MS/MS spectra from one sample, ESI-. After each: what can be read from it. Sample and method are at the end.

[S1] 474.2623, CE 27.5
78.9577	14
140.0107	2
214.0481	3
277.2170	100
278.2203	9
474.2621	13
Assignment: Level 3: LPE 18:3 | C23H42NO7P | [M-H]-.
Annotated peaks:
474.2621: C23H41NO7P- (precursor)
277.2170: C18H29O2-

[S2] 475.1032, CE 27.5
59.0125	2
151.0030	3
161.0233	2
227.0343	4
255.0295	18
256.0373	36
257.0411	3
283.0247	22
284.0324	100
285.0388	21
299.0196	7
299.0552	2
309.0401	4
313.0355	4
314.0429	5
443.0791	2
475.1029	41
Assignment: Likely formula C26H20O9 ([M-H]-, ion C26H19O9-). Likely class: Flavonoids. (p = 0.98).
Annotated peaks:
475.1029: C26H19O9- (precursor)
284.0324: C15H8O6-•
256.0373: C14H8O5-•

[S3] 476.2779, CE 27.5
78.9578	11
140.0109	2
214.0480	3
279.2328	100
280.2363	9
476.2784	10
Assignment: [M-H]- of LPE 18:2, C23H44NO7P (rule-based lipid annotation).
Annotated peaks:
476.2784: C23H43NO7P- (precursor)
279.2328: C18H31O2-

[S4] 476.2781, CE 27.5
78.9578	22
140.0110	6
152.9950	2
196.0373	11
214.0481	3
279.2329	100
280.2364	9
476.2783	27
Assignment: Level 3: LPE 18:2 | C23H44NO7P | [M-H]-.
Annotated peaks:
476.2783: C23H43NO7P- (precursor)
279.2329: C18H31O2-

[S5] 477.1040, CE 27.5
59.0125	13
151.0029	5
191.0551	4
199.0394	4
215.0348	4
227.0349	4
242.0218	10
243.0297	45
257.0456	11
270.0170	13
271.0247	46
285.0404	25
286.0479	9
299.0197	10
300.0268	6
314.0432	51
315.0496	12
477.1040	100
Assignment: Level 2: Isorhamnetin-3-O-glucoside | C22H22O12 | [M-H]- | COc1cc(-c2oc3cc(O)cc(O)c3c(=O)c2OC2OC(CO)C(O)C(O)C2O)ccc1O Regioisomers cannot be ruled out by MS2.
Annotated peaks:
477.1040: C22H21O12- (precursor)
314.0432: C16H10O7-•
285.0404: C15H9O6-
257.0456: C14H9O5-
243.0297: C13H7O5-
227.0349: C13H7O4-
215.0348: C12H7O4-

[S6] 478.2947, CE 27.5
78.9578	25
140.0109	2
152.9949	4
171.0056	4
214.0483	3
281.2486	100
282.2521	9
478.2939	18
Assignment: Lipid: LPE 18:1 (C23H46NO7P, [M-H]-).
Annotated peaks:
478.2939: C23H45NO7P- (precursor)
281.2486: C18H33O2-

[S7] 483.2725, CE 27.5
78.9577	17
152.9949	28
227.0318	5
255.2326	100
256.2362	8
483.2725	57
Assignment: Lipid: LPG 16:0 (C22H45O9P, [M-H]-). The spectrum gives chain length, not branching or attachment site.
Annotated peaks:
483.2725: C22H44O9P- (precursor)
255.2326: C16H31O2-

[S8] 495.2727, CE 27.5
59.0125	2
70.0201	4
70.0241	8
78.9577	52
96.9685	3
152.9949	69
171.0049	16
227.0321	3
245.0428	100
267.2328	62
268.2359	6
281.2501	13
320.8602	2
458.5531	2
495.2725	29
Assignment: [M-H]- of LPG 17:1, C23H45O9P (rule-based lipid annotation).
Annotated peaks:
495.2725: C23H44O9P- (precursor)
267.2328: C17H31O2-
245.0428: C6H14O8P-

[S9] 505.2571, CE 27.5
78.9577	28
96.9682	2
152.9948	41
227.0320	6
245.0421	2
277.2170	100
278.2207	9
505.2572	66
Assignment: [M-H]- of LPG 18:3, C24H43O9P (rule-based lipid annotation).
Annotated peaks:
505.2572: C24H42O9P- (precursor)
277.2170: C18H29O2-

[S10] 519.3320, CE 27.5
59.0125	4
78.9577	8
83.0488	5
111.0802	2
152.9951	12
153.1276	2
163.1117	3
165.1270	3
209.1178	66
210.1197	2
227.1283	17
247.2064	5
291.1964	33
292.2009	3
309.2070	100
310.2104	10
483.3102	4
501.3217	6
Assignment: The ion is C30H47O7-. (p = 0.93).
Annotated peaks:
501.3217: C30H45O6-
309.2070: C18H29O4-
291.1964: C18H27O3-
247.2064: C17H27O-

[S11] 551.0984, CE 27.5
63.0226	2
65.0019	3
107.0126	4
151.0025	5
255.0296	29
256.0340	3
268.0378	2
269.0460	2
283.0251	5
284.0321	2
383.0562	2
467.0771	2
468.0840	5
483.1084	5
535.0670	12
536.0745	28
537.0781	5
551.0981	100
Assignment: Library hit: 4'-O-Methylochnaflavone; C31H20O10; [M-H]-; c12cc(O)cc(O)c1c(=O)cc(-c1ccc(Oc3cc(-c4cc(=O)c5c(O)cc(O)cc5o4)ccc3OC)cc1)o2.
Annotated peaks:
551.0981: C31H19O10- (precursor)
536.0745: C30H16O10-•
467.0771: C27H15O8-
269.0460: C15H9O5- from *Oc1ccc(-c2cc(=O)c3c(O)cc(O)cc3o2)cc1

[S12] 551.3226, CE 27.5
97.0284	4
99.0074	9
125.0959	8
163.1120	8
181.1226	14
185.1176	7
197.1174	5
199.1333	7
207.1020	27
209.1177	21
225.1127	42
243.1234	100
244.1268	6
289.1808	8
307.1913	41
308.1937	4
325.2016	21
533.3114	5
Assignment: The ion is C30H47O9-. (p = 0.98).
Annotated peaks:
533.3114: C30H45O8-
307.1913: C18H27O4-
289.1808: C18H25O3-
243.1234: C12H19O5-

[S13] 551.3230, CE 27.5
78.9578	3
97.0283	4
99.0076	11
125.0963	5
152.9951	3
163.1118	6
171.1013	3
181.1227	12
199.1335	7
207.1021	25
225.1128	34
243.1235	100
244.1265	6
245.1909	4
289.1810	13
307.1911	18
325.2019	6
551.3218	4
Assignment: Likely formula C30H48O9 ([M-H]-, ion C30H47O9-). (p = 0.96).
Annotated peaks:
551.3218: C30H47O9- (precursor)
325.2019: C18H29O5-
289.1810: C18H25O3-
243.1235: C12H19O5-
225.1128: C12H17O4-
199.1335: C11H19O3-

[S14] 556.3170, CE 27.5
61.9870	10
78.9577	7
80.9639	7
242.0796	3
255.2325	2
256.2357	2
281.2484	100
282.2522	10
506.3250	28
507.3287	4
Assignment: The ion is C26H52ClNO7P-. (p = 0.99).
Annotated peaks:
281.2484: C18H33O2-

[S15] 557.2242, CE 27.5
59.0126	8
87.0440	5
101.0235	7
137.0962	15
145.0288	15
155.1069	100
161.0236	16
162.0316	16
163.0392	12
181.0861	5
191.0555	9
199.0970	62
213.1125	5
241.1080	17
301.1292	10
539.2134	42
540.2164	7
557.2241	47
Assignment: C26H28F3N8O3- fits the precursor and fragments; [M-H]- of C26H29F3N8O3. Structure not assigned.
Annotated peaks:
557.2241: C26H28F3N8O3- (precursor)
539.2134: C26H26F3N8O2-
301.1292: C13H16F3N4O-
191.0555: C6H6F3N4-

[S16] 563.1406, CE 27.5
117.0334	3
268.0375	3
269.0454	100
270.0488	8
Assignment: [M-H]-, C26H28O14, O=c1cc(-c2ccc(O)cc2)oc2cc(OC3OC(CO)C(O)C(O)C3OC3OCC(O)(CO)C3O)cc(O)c12, Apiin [level 2] Isomers are not excluded.
Annotated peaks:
269.0454: C15H9O5-

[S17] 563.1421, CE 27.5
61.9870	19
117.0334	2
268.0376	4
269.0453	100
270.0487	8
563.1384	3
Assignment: Neutral formula C26H28O14 ([M-H]-); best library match Apiin, SMILES O=c1cc(-c2ccc(O)cc2)oc2cc(OC3OC(CO)C(O)C(O)C3OC3OCC(O)(CO)C3O)cc(O)c12. A positional isomer or stereoisomer could give the same spectrum.
Annotated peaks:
563.1384: C26H27O14- (precursor)
269.0453: C15H9O5-

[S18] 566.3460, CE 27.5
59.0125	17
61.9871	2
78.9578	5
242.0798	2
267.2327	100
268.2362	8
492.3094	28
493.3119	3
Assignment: The ion is C27H53NO9P-. (p = 1.00).
Annotated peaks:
492.3094: C24H47NO7P-
267.2327: C17H31O2-

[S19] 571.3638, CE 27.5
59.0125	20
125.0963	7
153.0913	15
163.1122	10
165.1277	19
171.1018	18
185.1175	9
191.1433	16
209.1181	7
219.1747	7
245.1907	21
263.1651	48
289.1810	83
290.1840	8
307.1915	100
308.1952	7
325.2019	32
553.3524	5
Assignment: The ion is C34H51O7-. (p = 0.99).
Annotated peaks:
325.2019: C18H29O5-
307.1915: C18H27O4-
289.1810: C18H25O3-
263.1651: C16H23O3-
245.1907: C17H25O-
209.1181: C12H17O3-

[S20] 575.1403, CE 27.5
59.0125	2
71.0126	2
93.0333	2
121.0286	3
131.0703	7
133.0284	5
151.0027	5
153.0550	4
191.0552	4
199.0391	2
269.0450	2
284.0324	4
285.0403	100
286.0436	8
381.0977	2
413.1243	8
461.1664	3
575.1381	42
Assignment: The ion is C27H27O14-. (p = 1.00).
Candidates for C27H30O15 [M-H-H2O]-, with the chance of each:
Veronicastroside, CC1OC(OC2C(Oc3cc(O)c4c(=O)cc(-c5ccc(O)c(O)c5)oc4c3)OC(CO)C(O)C2O)C(O)C(O)C1O, p=22%
something else, p=78%
Annotated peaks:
575.1381: C27H27O14- (precursor)
413.1243: C22H21O8-
285.0403: C15H9O6-

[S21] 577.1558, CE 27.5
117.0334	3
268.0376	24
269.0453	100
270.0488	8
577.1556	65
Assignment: [M-H]- of Rhoifolin (C27H30O14); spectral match. C1(Oc2cc(O)c3c(=O)cc(-c4ccc(O)cc4)oc3c2)OC(CO)C(O)C(O)C1OC1OC(C)C(O)C(O)C1O The isomer CC1OC(Oc2ccc(-c3cc(=O)c4c(O)cc(OC5OC(CO)C(O)C(O)C5O)cc4o3)cc2)C(O)C(O)C1O fits about as well.
Annotated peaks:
577.1556: C27H29O14- (precursor)
269.0453: C15H9O5-
268.0376: C15H8O5-•

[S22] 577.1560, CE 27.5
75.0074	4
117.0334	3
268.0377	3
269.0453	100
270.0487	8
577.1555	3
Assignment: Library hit: Rhoifolin; C27H30O14; [M-H]-; CC1OC(OC2C(Oc3cc(O)c4c(=O)cc(-c5ccc(O)cc5)oc4c3)OC(CO)C(O)C2O)C(O)C(O)C1O. Alternative with the same formula: CC1OC(OC2OC(COc3cc(O)c4c(=O)cc(-c5ccc(O)cc5)oc4c3)C(O)C(O)C2O)C(O)C(O)C1O.
Annotated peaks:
577.1555: C27H29O14- (precursor)
269.0453: C15H9O5-

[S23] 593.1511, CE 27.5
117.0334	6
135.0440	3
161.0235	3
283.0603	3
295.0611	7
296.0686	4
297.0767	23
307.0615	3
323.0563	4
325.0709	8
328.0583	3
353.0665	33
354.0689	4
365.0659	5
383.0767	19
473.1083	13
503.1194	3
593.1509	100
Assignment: [M-H]-, C27H30O15, O=c1cc(-c2ccc(O)cc2)oc2c(C3OC(CO)C(O)C(O)C3O)c(O)c(C3OC(CO)C(O)C(O)C3O)c(O)c12, Vicenin 2 [level 2].
Annotated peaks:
593.1509: C27H29O15- (precursor)
503.1194: C24H23O12-
353.0665: C19H13O7-
323.0563: C18H11O6-
307.0615: C18H11O5-
297.0767: C17H13O5-
295.0611: C17H11O5-

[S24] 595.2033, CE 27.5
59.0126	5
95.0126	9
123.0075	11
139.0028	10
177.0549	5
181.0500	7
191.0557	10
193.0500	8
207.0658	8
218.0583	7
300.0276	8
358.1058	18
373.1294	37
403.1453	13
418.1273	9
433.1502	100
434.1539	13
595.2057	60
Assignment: Likely formula C28H36O14 ([M-H]-, ion C28H35O14-). (p = 0.95).
Candidates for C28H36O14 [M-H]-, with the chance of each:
COc1cc(C2OC(OC3OC(CO)C(O)C(O)C3O)C3C(c4cc(OC)c(O)c(OC)c4)OCC23)cc(OC)c1O (in silico), p=6%
COc1cc(C(=O)C2COC(c3cc(OC)c(O)c(OC)c3)C2COC2OC(CO)C(O)C(O)C2O)cc(OC)c1O, p=5%
something else, p=89%
Annotated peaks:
595.2057: C28H35O14- (precursor)
433.1502: C22H25O9-
373.1294: C20H21O7-
358.1058: C19H18O7-•
207.0658: C11H11O4-
191.0557: C7H11O6-

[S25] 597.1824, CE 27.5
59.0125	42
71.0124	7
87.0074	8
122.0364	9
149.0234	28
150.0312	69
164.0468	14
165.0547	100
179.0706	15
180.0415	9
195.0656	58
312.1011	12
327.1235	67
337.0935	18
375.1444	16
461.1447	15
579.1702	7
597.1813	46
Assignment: Formula only (level 4): C27H25F3N8O5, [M-H]-.
Annotated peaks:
597.1813: C27H24F3N8O5- (precursor)
180.0415: C7H6N3O3-
164.0468: C7H6N3O2-
150.0312: C6H4N3O2-

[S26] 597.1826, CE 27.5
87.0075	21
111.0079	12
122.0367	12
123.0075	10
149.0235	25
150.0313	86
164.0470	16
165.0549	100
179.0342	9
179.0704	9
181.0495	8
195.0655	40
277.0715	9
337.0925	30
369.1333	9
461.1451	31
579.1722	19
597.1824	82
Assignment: Formula only (level 4): C27H25F3N8O5, [M-H]-.
Annotated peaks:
597.1824: C27H24F3N8O5- (precursor)
579.1722: C27H22F3N8O4-
337.0925: C15H12F3N4O2-
164.0470: C7H6N3O2-
150.0313: C6H4N3O2-
111.0079: C3HN3O2-•

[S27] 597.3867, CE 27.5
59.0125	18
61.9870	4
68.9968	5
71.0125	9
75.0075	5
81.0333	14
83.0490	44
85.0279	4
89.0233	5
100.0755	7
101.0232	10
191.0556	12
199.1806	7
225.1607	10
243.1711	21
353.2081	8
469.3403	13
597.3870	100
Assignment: Likely formula C30H54N4O8 ([M-H]-, ion C30H53N4O8-). (p = 0.95).
Candidates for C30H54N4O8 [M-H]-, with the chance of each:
O=C(O)CCCCC(=O)NCCCCCCNC(=O)CCCCC(=O)NCCCCCCNC(=O)CCCCC(=O)O (in silico), p=16%
O=C(O)CCCCCNC(=O)CCCCCNC(=O)CCCCCNC(=O)CCCCCNC(=O)CCCCC(=O)O, p=7%
something else, p=77%
Annotated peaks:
597.3870: C30H53N4O8- (precursor)
469.3403: C24H45N4O5-
353.2081: C18H29N2O5-
243.1711: C12H23N2O3-
225.1607: C12H21N2O2-
81.0333: C3H3N3-•

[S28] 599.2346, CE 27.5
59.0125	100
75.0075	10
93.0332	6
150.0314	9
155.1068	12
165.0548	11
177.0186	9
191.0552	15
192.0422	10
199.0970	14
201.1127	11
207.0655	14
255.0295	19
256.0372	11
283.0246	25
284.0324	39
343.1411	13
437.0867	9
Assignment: C28H30F3N8O4- fits the precursor and fragments; [M-H]- of C28H31F3N8O4. Structure not assigned.
Annotated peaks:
437.0867: C22H12F3N4O3-
343.1411: C17H19N4O4-
255.0295: C7H4FN6O4-
191.0552: C6H6F3N4-

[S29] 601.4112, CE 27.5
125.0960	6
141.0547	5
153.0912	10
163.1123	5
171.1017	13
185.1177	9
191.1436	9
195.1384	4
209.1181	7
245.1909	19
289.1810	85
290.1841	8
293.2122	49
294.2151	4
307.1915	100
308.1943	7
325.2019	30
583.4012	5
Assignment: The ion is C36H57O7-. (p = 0.96).
Annotated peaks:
583.4012: C36H55O6-
325.2019: C18H29O5-
307.1915: C18H27O4-
293.2122: C18H29O3-
289.1810: C18H25O3-
245.1909: C17H25O-
209.1181: C12H17O3-
191.1436: C13H19O-
185.1177: C10H17O3-
163.1123: C11H15O-

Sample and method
Organism listed for the study: Lonicera japonica
Instrument: Q Exactive
Project: Reference metabolome of Lonicera japonica, several tissues, redundant spectra removed
